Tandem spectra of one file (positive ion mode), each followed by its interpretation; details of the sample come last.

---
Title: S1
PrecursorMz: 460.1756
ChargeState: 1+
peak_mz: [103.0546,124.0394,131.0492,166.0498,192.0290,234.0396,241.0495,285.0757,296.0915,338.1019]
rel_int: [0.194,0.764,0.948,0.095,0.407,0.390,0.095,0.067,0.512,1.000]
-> Tentative composition C27H26NO6+. Confidence 0.86. Energy setting: 27.5.
Peaks: 103.0546 = C8H7+ | 124.0394 = C6H6NO2+ | 131.0492 = C9H7O+ | 166.0498 = C8H8NO3+ | 192.0290 = C9H6NO4+ | 234.0396 = C11H8NO5+ | 241.0495 = C14H9O4+ | 285.0757 = C16H13O5+ | 296.0915 = C17H14NO4+ | 338.1019 = C19H16NO5+

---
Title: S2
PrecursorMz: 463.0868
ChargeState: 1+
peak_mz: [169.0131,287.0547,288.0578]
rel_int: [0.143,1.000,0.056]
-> Ion formula C21H19O12+; adduct and structure open. Likely class: Flavonoids. Confidence 1.00. Energy setting: 27.5.
Peaks: 169.0131 = C7H5O5+ | 287.0547 = C15H11O6+

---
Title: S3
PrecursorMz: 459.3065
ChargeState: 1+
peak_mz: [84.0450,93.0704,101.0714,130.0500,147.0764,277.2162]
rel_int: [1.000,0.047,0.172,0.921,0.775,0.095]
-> Likely formula C23H42N2O7 ([M+H]+, ion C23H43N2O7+). Likely class: Carboxylic acids and derivatives. Confidence 0.97. Energy setting: 27.5.
Peaks: 84.0450 = C4H6NO+ | 93.0704 = C7H9+ | 101.0714 = C4H9N2O+ | 130.0500 = C5H8NO3+ | 147.0764 = C5H11N2O3+ | 277.2162 = C18H29O2+

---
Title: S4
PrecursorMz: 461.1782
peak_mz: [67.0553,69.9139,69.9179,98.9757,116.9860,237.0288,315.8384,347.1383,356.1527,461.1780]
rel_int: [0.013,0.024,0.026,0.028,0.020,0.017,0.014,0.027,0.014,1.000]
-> No confident match or formula. Energy setting: 27.5.

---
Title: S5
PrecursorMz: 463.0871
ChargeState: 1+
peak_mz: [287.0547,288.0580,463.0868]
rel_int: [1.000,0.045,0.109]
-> Ion formula C21H19O12+; adduct and structure open. Likely class: Flavonoids. Confidence 0.99. Energy setting: 27.5.
Peaks: 287.0547 = C15H11O6+ | 463.0868 = precursor
Ranked candidates: 0.10 O=C(O)C1OC(Oc2cc3c(O)cc(O)cc3[o+]c2-c2ccc(O)c(O)c2)C(O)C(O)C1O as [M]+ | 0.05 O=C(O)C1OC(Oc2cc(O)c3cc(O)c(-c4ccc(O)c(O)c4)[o+]c3c2)C(O)C(O)C1O as [M]+ | 0.04 Luteolin 7-glucuronide, O=C(O)C1OC(Oc2cc(O)c3c(=O)cc(-c4ccc(O)c(O)c4)oc3c2)C(O)C(O)C1O as [M+H]+ | 0.81 other

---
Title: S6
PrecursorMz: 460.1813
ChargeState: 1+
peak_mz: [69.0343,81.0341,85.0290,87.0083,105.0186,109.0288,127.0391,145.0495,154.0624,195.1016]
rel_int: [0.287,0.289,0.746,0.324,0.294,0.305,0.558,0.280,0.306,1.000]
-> Likely formula C20H26O11 ([M+NH4]+, ion C20H30NO11+). Confidence 1.00. Energy setting: 27.5.
Peaks: 69.0343 = C4H5O+ | 81.0341 = C5H5O+ | 85.0290 = C4H5O2+ | 87.0083 = C3H3O3+ | 105.0186 = C3H5O4+ | 109.0288 = C6H5O2+ | 127.0391 = C6H7O3+ | 145.0495 = C6H9O4+ | 154.0624 = C8H10O3+• | 195.1016 = C11H15O3+
Ranked candidates for C20H26O11 [M+NH4]+: 0.11 C=CCc1cc(OC)c(OC2OC(COC(=O)CC(=O)O)C(O)C(O)C2O)c(OC)c1 (in silico) | 0.89 other

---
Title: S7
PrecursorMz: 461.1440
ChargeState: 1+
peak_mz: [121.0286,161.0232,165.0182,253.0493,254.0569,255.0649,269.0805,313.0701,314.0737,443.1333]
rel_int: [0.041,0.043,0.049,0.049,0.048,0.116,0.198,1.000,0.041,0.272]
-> Ion formula C23H25O10+; adduct and structure open. Confidence 0.95. Energy setting: 27.5.
Peaks: 121.0286 = C7H5O2+ | 161.0232 = C9H5O3+ | 165.0182 = C8H5O4+ | 253.0493 = C15H9O4+ | 255.0649 = C15H11O4+ | 269.0805 = C16H13O4+ | 313.0701 = C17H13O6+ | 443.1333 = C23H23O9+ (H2O lost)

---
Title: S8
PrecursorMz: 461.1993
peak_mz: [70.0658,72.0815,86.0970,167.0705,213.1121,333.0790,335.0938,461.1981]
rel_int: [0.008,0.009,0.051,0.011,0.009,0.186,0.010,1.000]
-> Unknown. Energy setting: 27.5.

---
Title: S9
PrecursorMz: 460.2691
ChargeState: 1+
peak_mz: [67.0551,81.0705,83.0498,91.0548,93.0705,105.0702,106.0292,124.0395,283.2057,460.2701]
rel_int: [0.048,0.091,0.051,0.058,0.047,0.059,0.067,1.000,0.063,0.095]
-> Likely formula C26H37NO6 ([M+H]+, ion C26H38NO6+). Confidence 0.84. Energy setting: 27.5.
Peaks: 67.0551 = C5H7+ | 81.0705 = C6H9+ | 83.0498 = C5H7O+ | 91.0548 = C7H7+ | 93.0705 = C7H9+ | 105.0702 = C8H9+ | 106.0292 = C6H4NO+ | 124.0395 = C6H6NO2+ | 283.2057 = C20H27O+ | 460.2701 = precursor

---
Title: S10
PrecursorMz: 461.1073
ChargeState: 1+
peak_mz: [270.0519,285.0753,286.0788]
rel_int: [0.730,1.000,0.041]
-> Ion formula C22H21O11+; adduct and structure open. Confidence 1.00. Energy setting: 27.5.
Peaks: 270.0519 = C15H10O5+• | 285.0753 = C16H13O5+

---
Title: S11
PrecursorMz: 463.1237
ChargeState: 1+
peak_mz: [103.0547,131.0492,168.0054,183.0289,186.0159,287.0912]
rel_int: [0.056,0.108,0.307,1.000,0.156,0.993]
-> Ion formula C22H23O11+; adduct and structure open. Confidence 1.00. Energy setting: 27.5.
Peaks: 103.0547 = C8H7+ | 131.0492 = C9H7O+ | 168.0054 = C7H4O5+• | 183.0289 = C8H7O5+ | 186.0159 = C7H6O6+• | 287.0912 = C16H15O5+

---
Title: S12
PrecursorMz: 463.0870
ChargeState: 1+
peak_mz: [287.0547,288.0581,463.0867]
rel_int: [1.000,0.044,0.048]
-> C21H18O12, seen as [M+H]+. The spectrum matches Kaempferol 3-glucuronide, O=C(O)C1OC(Oc2c(-c3ccc(O)cc3)oc3cc(O)cc(O)c3c2=O)C(O)C(O)C1O (MSI level 2). Stereochemistry is not determined. Compound class: Phenylpropanoids and polyketides > Flavonoids. Energy setting: 27.5.
Peaks: 287.0547 = C15H11O6+ | 463.0867 = precursor

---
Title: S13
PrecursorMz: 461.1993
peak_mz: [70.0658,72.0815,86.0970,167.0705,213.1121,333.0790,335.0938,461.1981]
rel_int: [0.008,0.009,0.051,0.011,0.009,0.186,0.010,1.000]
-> Unassigned. Energy setting: 27.5.

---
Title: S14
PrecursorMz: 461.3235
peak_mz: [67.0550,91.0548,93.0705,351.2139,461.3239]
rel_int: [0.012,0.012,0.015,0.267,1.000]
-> No confident match or formula. Energy setting: 27.5.

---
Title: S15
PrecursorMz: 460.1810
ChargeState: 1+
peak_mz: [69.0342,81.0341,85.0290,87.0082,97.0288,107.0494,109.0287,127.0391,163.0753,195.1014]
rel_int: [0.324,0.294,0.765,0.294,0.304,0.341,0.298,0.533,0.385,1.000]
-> Likely formula C20H26O11 ([M+NH4]+, ion C20H30NO11+). Confidence 0.99. Energy setting: 27.5.
Peaks: 69.0342 = C4H5O+ | 81.0341 = C5H5O+ | 85.0290 = C4H5O2+ | 87.0082 = C3H3O3+ | 97.0288 = C5H5O2+ | 107.0494 = C7H7O+ | 109.0287 = C6H5O2+ | 127.0391 = C6H7O3+ | 163.0753 = C10H11O2+ | 195.1014 = C11H15O3+
Ranked candidates for C20H26O11 [M+NH4]+: 0.11 C=CCc1cc(OC)c(OC2OC(COC(=O)CC(=O)O)C(O)C(O)C2O)c(OC)c1 (in silico) | 0.89 other

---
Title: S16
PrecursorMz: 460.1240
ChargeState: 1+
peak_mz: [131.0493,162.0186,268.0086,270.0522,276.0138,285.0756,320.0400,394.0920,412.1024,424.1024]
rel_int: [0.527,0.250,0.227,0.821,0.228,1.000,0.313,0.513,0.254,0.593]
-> Tentative composition C22H22NO10+. Confidence 0.85. Energy setting: 27.5.
Peaks: 131.0493 = C9H7O+ | 268.0086 = C10H6NO8+ | 270.0522 = C15H10O5+• | 285.0756 = C16H13O5+ | 320.0400 = C14H10NO8+ | 394.0920 = C21H16NO7+ (CH6O3 lost) | 412.1024 = C21H18NO8+ (CH4O2 lost) | 424.1024 = C22H18NO8+ (2 H2O lost)

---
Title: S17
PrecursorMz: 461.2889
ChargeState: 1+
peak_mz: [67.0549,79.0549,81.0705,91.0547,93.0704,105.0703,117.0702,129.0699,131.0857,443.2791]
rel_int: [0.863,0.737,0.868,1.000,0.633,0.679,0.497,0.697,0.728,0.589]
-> Ion formula C27H41O6+; adduct and structure open. Confidence 0.97. Energy setting: 27.5.
Peaks: 67.0549 = C5H7+ | 79.0549 = C6H7+ | 81.0705 = C6H9+ | 91.0547 = C7H7+ | 93.0704 = C7H9+ | 105.0703 = C8H9+ | 117.0702 = C9H9+ | 129.0699 = C10H9+ | 131.0857 = C10H11+ | 443.2791 = C27H39O5+ (H2O lost)

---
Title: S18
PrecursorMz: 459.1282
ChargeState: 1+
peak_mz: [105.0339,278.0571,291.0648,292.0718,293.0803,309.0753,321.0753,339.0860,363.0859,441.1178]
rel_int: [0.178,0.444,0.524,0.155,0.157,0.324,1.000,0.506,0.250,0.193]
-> Likely formula C23H22O10 ([M+H]+, ion C23H23O10+). Likely class: Flavonoids. Confidence 0.98. Energy setting: 27.5.
Peaks: 105.0339 = C7H5O+ | 278.0571 = C17H10O4+• | 291.0648 = C18H11O4+ | 293.0803 = C18H13O4+ | 309.0753 = C18H13O5+ | 321.0753 = C19H13O5+ | 339.0860 = C19H15O6+ | 363.0859 = C21H15O6+ (C2H8O4 lost) | 441.1178 = C23H21O9+ (H2O lost)

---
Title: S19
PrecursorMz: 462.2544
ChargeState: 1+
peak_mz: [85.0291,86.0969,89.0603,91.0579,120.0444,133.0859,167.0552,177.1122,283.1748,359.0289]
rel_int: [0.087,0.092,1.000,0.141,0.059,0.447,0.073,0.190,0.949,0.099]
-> Likely formula C18H36O12 ([M+NH4]+, ion C18H40NO12+). Likely class: Organooxygen compounds. Confidence 0.95. Energy setting: 27.5.
Peaks: 85.0291 = C4H5O2+ | 89.0603 = C4H9O2+ | 133.0859 = C6H13O3+ | 167.0552 = C5H11O6+ | 177.1122 = C8H17O4+ | 283.1748 = C12H27O7+
Ranked candidates for C18H36O12 [M+NH4]+: 0.20 OCCOCCOCCOCCOCCOCCOC1OC(CO)C(O)C(O)C1O (in silico) | 0.80 other

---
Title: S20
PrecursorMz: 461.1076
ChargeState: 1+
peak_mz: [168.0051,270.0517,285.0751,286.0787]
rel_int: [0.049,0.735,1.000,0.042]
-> Ion formula C22H21O11+; adduct and structure open. Confidence 1.00. Energy setting: 27.5.
Peaks: 270.0517 = C15H10O5+• | 285.0751 = C16H13O5+

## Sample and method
Species named by the depositors: Scutellaria barbata
Acquired on: Q Exactive
Dataset: Reference metabolome of Scutellaria barbata, several tissues, redundant spectra removed
